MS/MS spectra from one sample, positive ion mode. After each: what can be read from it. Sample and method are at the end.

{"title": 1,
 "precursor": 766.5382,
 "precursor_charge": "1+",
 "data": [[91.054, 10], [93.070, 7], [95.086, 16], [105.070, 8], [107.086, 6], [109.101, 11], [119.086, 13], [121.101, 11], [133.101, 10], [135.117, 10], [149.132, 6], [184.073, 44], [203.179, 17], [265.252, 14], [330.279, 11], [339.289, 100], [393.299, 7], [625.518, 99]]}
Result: Ion formula C43H77NO8P+; adduct and structure open. Estimated probability 1.00. It comes off at 3131 s.
Peak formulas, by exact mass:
- 625.518: C41H69O4+
- 393.299: C24H41O4+
- 339.289: C21H39O3+
- 330.279: C22H36NO+
- 265.252: C18H33O+
- 203.179: C15H23+
- 184.073: C5H15NO4P+
- 149.132: C11H17+
- 135.117: C10H15+
- 133.101: C10H13+
- 121.101: C9H13+
- 119.086: C9H11+
- 109.101: C8H13+
- 107.086: C8H11+
- 105.070: C8H9+
- 95.086: C7H11+
- 93.070: C7H9+
- 91.054: C7H7+

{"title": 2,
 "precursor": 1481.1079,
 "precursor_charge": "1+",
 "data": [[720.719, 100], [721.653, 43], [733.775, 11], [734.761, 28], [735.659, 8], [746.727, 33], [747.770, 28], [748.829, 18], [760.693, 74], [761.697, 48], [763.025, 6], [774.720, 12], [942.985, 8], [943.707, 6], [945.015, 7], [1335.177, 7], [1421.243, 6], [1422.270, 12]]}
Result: No annotation. It comes off at 3386 s.

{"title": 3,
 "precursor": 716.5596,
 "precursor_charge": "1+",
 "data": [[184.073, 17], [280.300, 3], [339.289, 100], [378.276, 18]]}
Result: Likely formula C40H78NO7P ([M+H]+, ion C40H79NO7P+). Likely class: Glycerophospholipids. Estimated probability 0.95. It comes off at 3443 s.
Peak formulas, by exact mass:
- 378.276: C19H41NO4P+
- 339.289: C21H39O3+
- 184.073: C5H15NO4P+

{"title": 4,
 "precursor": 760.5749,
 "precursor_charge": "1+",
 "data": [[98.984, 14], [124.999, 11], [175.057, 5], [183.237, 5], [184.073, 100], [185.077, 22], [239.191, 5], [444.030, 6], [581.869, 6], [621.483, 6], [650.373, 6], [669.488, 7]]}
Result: No confident match or formula. It comes off at 3050 s.

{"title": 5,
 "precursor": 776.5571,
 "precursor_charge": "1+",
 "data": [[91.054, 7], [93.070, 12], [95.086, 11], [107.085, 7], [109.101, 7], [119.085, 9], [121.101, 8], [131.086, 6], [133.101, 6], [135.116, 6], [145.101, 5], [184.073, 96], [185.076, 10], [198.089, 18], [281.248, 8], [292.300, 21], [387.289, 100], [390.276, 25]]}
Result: Ion formula C45H79NO7P+; adduct and structure open. Estimated probability 1.00. It comes off at 3254 s.
Peak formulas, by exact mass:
- 390.276: C20H41NO4P+
- 387.289: C25H39O3+
- 292.300: C20H38N+
- 281.248: C18H33O2+
- 198.089: C6H17NO4P+
- 184.073: C5H15NO4P+
- 145.101: C11H13+
- 135.116: C10H15+
- 133.101: C10H13+
- 131.086: C10H11+
- 121.101: C9H13+
- 119.085: C9H11+
- 109.101: C8H13+
- 107.085: C8H11+
- 95.086: C7H11+
- 93.070: C7H9+
- 91.054: C7H7+

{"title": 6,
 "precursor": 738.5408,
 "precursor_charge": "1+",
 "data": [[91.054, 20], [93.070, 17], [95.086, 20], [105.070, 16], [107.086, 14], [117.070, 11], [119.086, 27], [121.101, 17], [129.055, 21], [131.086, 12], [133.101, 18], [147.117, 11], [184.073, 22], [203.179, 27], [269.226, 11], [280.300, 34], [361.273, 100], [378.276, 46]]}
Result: Ion formula C42H77NO7P+; adduct and structure open. Estimated probability 1.00. It comes off at 3286 s.
Peak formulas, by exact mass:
- 378.276: C19H41NO4P+
- 361.273: C23H37O3+
- 280.300: C19H38N+
- 269.226: C20H29+
- 203.179: C15H23+
- 184.073: C5H15NO4P+
- 147.117: C11H15+
- 133.101: C10H13+
- 131.086: C10H11+
- 129.055: C6H9O3+
- 121.101: C9H13+
- 119.086: C9H11+
- 117.070: C9H9+
- 107.086: C8H11+
- 105.070: C8H9+
- 95.086: C7H11+
- 93.070: C7H9+
- 91.054: C7H7+

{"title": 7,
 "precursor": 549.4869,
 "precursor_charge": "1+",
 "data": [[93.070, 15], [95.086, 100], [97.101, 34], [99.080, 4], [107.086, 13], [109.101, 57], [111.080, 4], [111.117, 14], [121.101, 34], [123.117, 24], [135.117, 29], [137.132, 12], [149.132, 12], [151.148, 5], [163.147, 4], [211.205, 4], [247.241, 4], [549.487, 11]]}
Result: Likely formula C35H66O5 ([M+H-H2O]+, ion C35H65O4+). Likely class: Glycerolipids. Estimated probability 0.92. It comes off at 3422 s.
Peak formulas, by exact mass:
- 549.487: C35H65O4+ precursor
- 151.148: C11H19+
- 149.132: C11H17+
- 137.132: C10H17+
- 135.117: C10H15+
- 123.117: C9H15+
- 121.101: C9H13+
- 111.117: C8H15+
- 109.101: C8H13+
- 107.086: C8H11+
- 99.080: C6H11O+
- 97.101: C7H13+
- 95.086: C7H11+
- 93.070: C7H9+

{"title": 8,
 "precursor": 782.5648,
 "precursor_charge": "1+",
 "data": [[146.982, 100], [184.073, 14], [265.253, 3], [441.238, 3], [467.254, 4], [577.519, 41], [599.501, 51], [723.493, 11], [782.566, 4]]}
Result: [M+Na]+ of PC 34:1, C42H82NO8P. Estimated probability 0.97. It comes off at 3230 s.
Peak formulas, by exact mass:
- 782.566: C42H82NNaO8P+ precursor
- 723.493: C39H73NaO8P+ loss of C3H9N
- 467.254: C23H41NaO6P+
- 146.982: C2H5NaO4P+

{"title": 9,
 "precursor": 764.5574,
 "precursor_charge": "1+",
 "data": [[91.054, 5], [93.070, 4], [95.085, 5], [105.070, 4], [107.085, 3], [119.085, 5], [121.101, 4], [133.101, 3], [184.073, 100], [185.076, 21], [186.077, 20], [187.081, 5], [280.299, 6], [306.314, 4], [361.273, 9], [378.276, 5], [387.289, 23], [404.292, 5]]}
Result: ether phosphatidylcholine; PC O-36:6; C44H78NO7P; [M+H]+. Sum composition; the individual chains are not resolved. It comes off at 3337 s.
Peak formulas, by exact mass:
- 404.292: C21H43NO4P+
- 387.289: C25H39O3+
- 378.276: C19H41NO4P+
- 361.273: C23H37O3+
- 280.299: C19H38N+
- 184.073: C5H15NO4P+
- 119.085: C9H11+
- 105.070: C8H9+
- 95.085: C7H11+
- 91.054: C7H7+

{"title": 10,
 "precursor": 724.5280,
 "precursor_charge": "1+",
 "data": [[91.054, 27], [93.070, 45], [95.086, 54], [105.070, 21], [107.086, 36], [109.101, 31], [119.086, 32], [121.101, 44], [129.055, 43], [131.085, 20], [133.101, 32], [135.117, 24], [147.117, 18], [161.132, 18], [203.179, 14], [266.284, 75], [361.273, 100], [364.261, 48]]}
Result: Ion formula C41H75NO7P+; adduct and structure open. Likely class: Glycerophospholipids. Estimated probability 1.00. It comes off at 3187 s.
Peak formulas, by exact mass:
- 364.261: C18H39NO4P+
- 361.273: C23H37O3+
- 266.284: C18H36N+
- 203.179: C15H23+
- 161.132: C12H17+
- 147.117: C11H15+
- 135.117: C10H15+
- 133.101: C10H13+
- 131.085: C10H11+
- 129.055: C6H9O3+
- 121.101: C9H13+
- 119.086: C9H11+
- 109.101: C8H13+
- 107.086: C8H11+
- 105.070: C8H9+
- 95.086: C7H11+
- 93.070: C7H9+
- 91.054: C7H7+

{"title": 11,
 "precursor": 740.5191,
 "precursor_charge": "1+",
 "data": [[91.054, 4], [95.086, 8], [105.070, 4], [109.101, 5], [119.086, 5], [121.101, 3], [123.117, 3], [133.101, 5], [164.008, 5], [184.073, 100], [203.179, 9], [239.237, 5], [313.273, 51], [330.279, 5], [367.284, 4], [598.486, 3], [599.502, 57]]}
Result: Ion formula C41H75NO8P+; adduct and structure open. Estimated probability 1.00. It comes off at 3090 s.
Peak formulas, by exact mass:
- 599.502: C39H67O4+
- 330.279: C22H36NO+
- 313.273: C19H37O3+
- 239.237: C16H31O+
- 203.179: C15H23+
- 184.073: C5H15NO4P+
- 133.101: C10H13+
- 119.086: C9H11+
- 109.101: C8H13+
- 105.070: C8H9+
- 95.086: C7H11+
- 91.054: C7H7+

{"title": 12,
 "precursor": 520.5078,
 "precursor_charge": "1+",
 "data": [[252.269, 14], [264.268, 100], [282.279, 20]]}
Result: Likely formula C34H67NO3 ([M+H-H2O]+, ion C34H66NO2+). Estimated probability 0.99. It comes off at 3244 s.
Peak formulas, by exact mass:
- 282.279: C18H36NO+
- 264.268: C18H34N+
- 252.269: C17H34N+

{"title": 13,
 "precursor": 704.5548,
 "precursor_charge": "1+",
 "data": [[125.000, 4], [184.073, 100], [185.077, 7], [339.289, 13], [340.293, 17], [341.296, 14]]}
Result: Level 3: PC O-31:1 | C39H78NO7P | [M+H]+. It comes off at 3441 s.
Peak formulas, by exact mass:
- 339.289: C21H39O3+
- 184.073: C5H15NO4P+
- 125.000: C2H6O4P+

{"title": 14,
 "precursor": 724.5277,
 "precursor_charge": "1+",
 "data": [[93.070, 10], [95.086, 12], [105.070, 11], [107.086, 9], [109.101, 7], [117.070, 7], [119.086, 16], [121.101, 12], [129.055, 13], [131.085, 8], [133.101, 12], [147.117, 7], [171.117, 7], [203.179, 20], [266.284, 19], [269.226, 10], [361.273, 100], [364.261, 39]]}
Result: Ion formula C41H75NO7P+; adduct and structure open. Estimated probability 1.00. It comes off at 3247 s.
Peak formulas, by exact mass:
- 364.261: C18H39NO4P+
- 361.273: C23H37O3+
- 269.226: C20H29+
- 266.284: C18H36N+
- 203.179: C15H23+
- 171.117: C13H15+
- 147.117: C11H15+
- 133.101: C10H13+
- 131.085: C10H11+
- 129.055: C6H9O3+
- 121.101: C9H13+
- 119.086: C9H11+
- 117.070: C9H9+
- 109.101: C8H13+
- 107.086: C8H11+
- 105.070: C8H9+
- 95.086: C7H11+
- 93.070: C7H9+

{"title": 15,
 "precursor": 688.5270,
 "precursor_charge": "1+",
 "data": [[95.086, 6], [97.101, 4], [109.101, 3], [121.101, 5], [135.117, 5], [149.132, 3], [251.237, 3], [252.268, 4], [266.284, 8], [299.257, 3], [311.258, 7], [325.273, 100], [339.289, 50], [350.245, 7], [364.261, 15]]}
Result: Likely formula C38H74NO7P ([M+H]+, ion C38H75NO7P+). Estimated probability 1.00. It comes off at 3292 s.
Peak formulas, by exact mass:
- 364.261: C18H39NO4P+
- 350.245: C17H37NO4P+
- 339.289: C21H39O3+
- 325.273: C20H37O3+
- 311.258: C19H35O3+
- 266.284: C18H36N+
- 135.117: C10H15+
- 121.101: C9H13+
- 95.086: C7H11+

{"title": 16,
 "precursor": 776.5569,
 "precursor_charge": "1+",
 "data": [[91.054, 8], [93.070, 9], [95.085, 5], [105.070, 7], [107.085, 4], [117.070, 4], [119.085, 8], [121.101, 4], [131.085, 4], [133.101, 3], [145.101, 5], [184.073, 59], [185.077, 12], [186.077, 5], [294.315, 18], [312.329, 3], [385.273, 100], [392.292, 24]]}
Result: Ion formula C45H79NO7P+; adduct and structure open. Estimated probability 1.00. It comes off at 3381 s.
Peak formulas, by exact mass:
- 392.292: C20H43NO4P+
- 294.315: C20H40N+
- 184.073: C5H15NO4P+
- 145.101: C11H13+
- 119.085: C9H11+
- 117.070: C9H9+
- 107.085: C8H11+
- 105.070: C8H9+
- 95.085: C7H11+
- 93.070: C7H9+
- 91.054: C7H7+

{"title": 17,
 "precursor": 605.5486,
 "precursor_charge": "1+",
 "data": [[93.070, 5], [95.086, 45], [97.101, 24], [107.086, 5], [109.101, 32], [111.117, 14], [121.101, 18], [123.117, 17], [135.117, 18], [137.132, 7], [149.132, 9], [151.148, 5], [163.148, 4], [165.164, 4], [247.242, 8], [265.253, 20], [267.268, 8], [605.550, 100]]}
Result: Ion formula C39H73O4+; adduct and structure open. Likely class: Glycerolipids. Estimated probability 0.96. It comes off at 3448 s.
Peak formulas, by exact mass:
- 605.550: C39H73O4+ precursor
- 267.268: C18H35O+
- 265.253: C18H33O+
- 247.242: C18H31+
- 165.164: C12H21+
- 163.148: C12H19+
- 151.148: C11H19+
- 149.132: C11H17+
- 137.132: C10H17+
- 135.117: C10H15+
- 123.117: C9H15+
- 121.101: C9H13+
- 111.117: C8H15+
- 109.101: C8H13+
- 107.086: C8H11+
- 97.101: C7H13+
- 95.086: C7H11+
- 93.070: C7H9+

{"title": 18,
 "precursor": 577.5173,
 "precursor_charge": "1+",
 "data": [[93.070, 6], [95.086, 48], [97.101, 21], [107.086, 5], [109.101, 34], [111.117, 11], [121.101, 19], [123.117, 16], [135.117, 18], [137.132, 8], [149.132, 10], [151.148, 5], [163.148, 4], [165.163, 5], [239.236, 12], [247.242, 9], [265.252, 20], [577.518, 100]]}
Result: Ion formula C37H69O4+; adduct and structure open. Likely class: Glycerolipids. Estimated probability 1.00. It comes off at 3271 s.
Peak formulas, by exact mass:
- 577.518: C37H69O4+ precursor
- 265.252: C18H33O+
- 247.242: C18H31+
- 239.236: C16H31O+
- 165.163: C12H21+
- 163.148: C12H19+
- 151.148: C11H19+
- 149.132: C11H17+
- 137.132: C10H17+
- 135.117: C10H15+
- 123.117: C9H15+
- 121.101: C9H13+
- 111.117: C8H15+
- 109.101: C8H13+
- 107.086: C8H11+
- 97.101: C7H13+
- 95.086: C7H11+
- 93.070: C7H9+

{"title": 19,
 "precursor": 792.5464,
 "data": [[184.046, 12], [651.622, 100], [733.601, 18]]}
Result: Unknown. It comes off at 3274 s.

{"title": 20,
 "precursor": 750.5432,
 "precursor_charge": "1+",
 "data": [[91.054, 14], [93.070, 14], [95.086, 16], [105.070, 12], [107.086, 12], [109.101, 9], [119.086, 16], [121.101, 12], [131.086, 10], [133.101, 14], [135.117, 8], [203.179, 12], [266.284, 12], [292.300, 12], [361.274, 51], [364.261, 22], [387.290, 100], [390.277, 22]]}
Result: Ion formula C43H77NO7P+; adduct and structure open. Likely class: Glycerophospholipids. Estimated probability 1.00. It comes off at 3229 s.
Peak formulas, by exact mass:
- 390.277: C20H41NO4P+
- 387.290: C25H39O3+
- 364.261: C18H39NO4P+
- 361.274: C23H37O3+
- 292.300: C20H38N+
- 266.284: C18H36N+
- 203.179: C15H23+
- 135.117: C10H15+
- 133.101: C10H13+
- 131.086: C10H11+
- 121.101: C9H13+
- 119.086: C9H11+
- 109.101: C8H13+
- 107.086: C8H11+
- 105.070: C8H9+
- 95.086: C7H11+
- 93.070: C7H9+
- 91.054: C7H7+

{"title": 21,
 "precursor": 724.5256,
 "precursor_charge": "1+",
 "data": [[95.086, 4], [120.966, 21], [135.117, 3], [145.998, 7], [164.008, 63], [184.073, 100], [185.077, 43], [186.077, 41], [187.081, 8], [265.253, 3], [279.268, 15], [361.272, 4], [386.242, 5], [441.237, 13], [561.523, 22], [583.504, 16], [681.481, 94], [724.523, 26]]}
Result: Ion formula C39H76NNaO7P+; adduct and structure open. Estimated probability 0.96. It comes off at 3388 s.
Peak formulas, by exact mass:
- 724.523: C39H76NNaO7P+ precursor
- 681.481: C37H71NaO7P+ loss of C2H5N
- 583.504: C37H68NaO3+
- 441.237: C21H39NaO6P+
- 386.242: C18H38NNaO4P+
- 279.268: C19H35O+
- 164.008: C2H8NNaO4P+
- 145.998: C2H6NNaO3P+
- 95.086: C7H11+

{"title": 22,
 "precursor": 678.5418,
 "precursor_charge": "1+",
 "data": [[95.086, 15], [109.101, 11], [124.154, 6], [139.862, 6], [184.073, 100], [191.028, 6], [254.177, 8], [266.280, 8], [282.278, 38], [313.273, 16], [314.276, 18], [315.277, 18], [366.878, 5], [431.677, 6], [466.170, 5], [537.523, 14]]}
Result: Ion formula C37H77NO7P+; adduct and structure open. Estimated probability 0.99. It comes off at 3403 s.
Peak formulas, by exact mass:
- 537.523: C35H69O3+
- 313.273: C19H37O3+
- 282.278: C18H36NO+
- 184.073: C5H15NO4P+
- 109.101: C8H13+
- 95.086: C7H11+

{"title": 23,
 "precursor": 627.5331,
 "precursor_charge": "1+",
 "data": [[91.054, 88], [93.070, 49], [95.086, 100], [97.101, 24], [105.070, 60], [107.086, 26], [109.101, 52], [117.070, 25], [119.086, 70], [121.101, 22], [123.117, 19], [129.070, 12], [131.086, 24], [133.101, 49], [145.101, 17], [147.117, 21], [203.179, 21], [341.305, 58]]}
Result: Likely formula C41H72O5 ([M+H-H2O]+, ion C41H71O4+). Estimated probability 0.95. It comes off at 3309 s.
Peak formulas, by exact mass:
- 341.305: C21H41O3+
- 203.179: C15H23+
- 147.117: C11H15+
- 145.101: C11H13+
- 133.101: C10H13+
- 131.086: C10H11+
- 129.070: C10H9+
- 123.117: C9H15+
- 121.101: C9H13+
- 119.086: C9H11+
- 117.070: C9H9+
- 109.101: C8H13+
- 107.086: C8H11+
- 105.070: C8H9+
- 97.101: C7H13+
- 95.086: C7H11+
- 93.070: C7H9+
- 91.054: C7H7+

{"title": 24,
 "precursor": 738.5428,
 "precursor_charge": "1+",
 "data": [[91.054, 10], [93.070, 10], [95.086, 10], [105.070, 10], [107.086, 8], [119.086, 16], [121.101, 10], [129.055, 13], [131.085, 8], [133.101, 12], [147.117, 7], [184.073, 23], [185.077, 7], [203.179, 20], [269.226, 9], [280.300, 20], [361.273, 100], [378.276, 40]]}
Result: Ion formula C42H77NO7P+; adduct and structure open. Estimated probability 1.00. It comes off at 3347 s.
Peak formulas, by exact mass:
- 378.276: C19H41NO4P+
- 361.273: C23H37O3+
- 280.300: C19H38N+
- 269.226: C20H29+
- 203.179: C15H23+
- 184.073: C5H15NO4P+
- 147.117: C11H15+
- 133.101: C10H13+
- 131.085: C10H11+
- 129.055: C6H9O3+
- 121.101: C9H13+
- 119.086: C9H11+
- 107.086: C8H11+
- 105.070: C8H9+
- 95.086: C7H11+
- 93.070: C7H9+
- 91.054: C7H7+

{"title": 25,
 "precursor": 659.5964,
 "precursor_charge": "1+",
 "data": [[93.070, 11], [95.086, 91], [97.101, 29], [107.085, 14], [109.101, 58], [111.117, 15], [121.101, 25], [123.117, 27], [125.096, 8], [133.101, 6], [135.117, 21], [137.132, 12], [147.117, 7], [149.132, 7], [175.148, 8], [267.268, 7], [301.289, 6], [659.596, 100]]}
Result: Likely formula C43H80O5 ([M+H-H2O]+, ion C43H79O4+). Estimated probability 0.93. It comes off at 3249 s.
Peak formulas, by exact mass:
- 659.596: C43H79O4+ precursor
- 301.289: C22H37+
- 267.268: C18H35O+
- 175.148: C13H19+
- 149.132: C11H17+
- 147.117: C11H15+
- 137.132: C10H17+
- 135.117: C10H15+
- 133.101: C10H13+
- 125.096: C8H13O+
- 123.117: C9H15+
- 121.101: C9H13+
- 111.117: C8H15+
- 109.101: C8H13+
- 107.085: C8H11+
- 97.101: C7H13+
- 95.086: C7H11+
- 93.070: C7H9+

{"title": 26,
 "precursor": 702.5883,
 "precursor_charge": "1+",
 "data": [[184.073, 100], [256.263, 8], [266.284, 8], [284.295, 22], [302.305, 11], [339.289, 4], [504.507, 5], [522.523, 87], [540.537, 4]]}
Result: C40H79NO8, seen as [M+H]+: HexCer 34:0;O2. Sum composition; the individual chains are not resolved. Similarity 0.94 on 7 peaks. It comes off at 3107 s.
Peak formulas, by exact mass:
- 522.523: C34H68NO2+
- 302.305: C18H40NO2+
- 284.295: C18H38NO+
- 266.284: C18H36N+
- 256.263: C16H34NO+
- 184.073: C9H12O4+•

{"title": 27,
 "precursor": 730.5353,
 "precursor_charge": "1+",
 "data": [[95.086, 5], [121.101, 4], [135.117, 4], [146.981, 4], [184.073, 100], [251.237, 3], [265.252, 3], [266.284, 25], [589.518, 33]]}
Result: Ion formula C40H77NO8P+; adduct and structure open. Likely class: Glycerophospholipids. Estimated probability 0.99. It comes off at 3198 s.
Peak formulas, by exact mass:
- 589.518: C38H69O4+
- 266.284: C18H36N+
- 184.073: C5H15NO4P+
- 95.086: C7H11+

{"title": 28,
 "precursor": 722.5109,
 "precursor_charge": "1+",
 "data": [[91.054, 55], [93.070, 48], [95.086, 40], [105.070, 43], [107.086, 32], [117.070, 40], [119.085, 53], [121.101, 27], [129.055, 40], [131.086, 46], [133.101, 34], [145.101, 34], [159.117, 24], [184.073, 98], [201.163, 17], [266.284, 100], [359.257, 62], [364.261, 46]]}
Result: Ion formula C41H73NO7P+; adduct and structure open. Estimated probability 0.98. It comes off at 3072 s.
Peak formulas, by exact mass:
- 364.261: C18H39NO4P+
- 359.257: C23H35O3+
- 266.284: C18H36N+
- 201.163: C15H21+
- 184.073: C5H15NO4P+
- 159.117: C12H15+
- 145.101: C11H13+
- 133.101: C10H13+
- 131.086: C10H11+
- 129.055: C6H9O3+
- 121.101: C9H13+
- 119.085: C9H11+
- 117.070: C9H9+
- 107.086: C8H11+
- 105.070: C8H9+
- 95.086: C7H11+
- 93.070: C7H9+
- 91.054: C7H7+

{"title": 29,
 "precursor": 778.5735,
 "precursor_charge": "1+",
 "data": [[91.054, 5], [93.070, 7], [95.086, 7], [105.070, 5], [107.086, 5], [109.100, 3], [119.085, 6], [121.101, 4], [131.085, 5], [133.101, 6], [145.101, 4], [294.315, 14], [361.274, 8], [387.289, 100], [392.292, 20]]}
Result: Ion formula C45H81NO7P+; adduct and structure open. Likely class: Glycerophospholipids. Estimated probability 1.00. It comes off at 3431 s.
Peak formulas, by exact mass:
- 392.292: C20H43NO4P+
- 387.289: C25H39O3+
- 361.274: C23H37O3+
- 294.315: C20H40N+
- 133.101: C10H13+
- 131.085: C10H11+
- 119.085: C9H11+
- 107.086: C8H11+
- 105.070: C8H9+
- 95.086: C7H11+
- 93.070: C7H9+
- 91.054: C7H7+

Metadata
Source: Homo sapiens
Mass spectrometer: LTQ Orbitrap Velos
Sample: extract: MPLEx chloroform/methanol, organic phase (lipids); treatment: mock infection; material: cultured lung cells, lipid extract; method: lipidomics LC-MS/MS, positive mode, C18 column, LTQ Orbitrap Velos; strain: Calu-3; time: 48 h
Dataset: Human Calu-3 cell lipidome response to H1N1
Tags: omics, lipidomics, H7N9
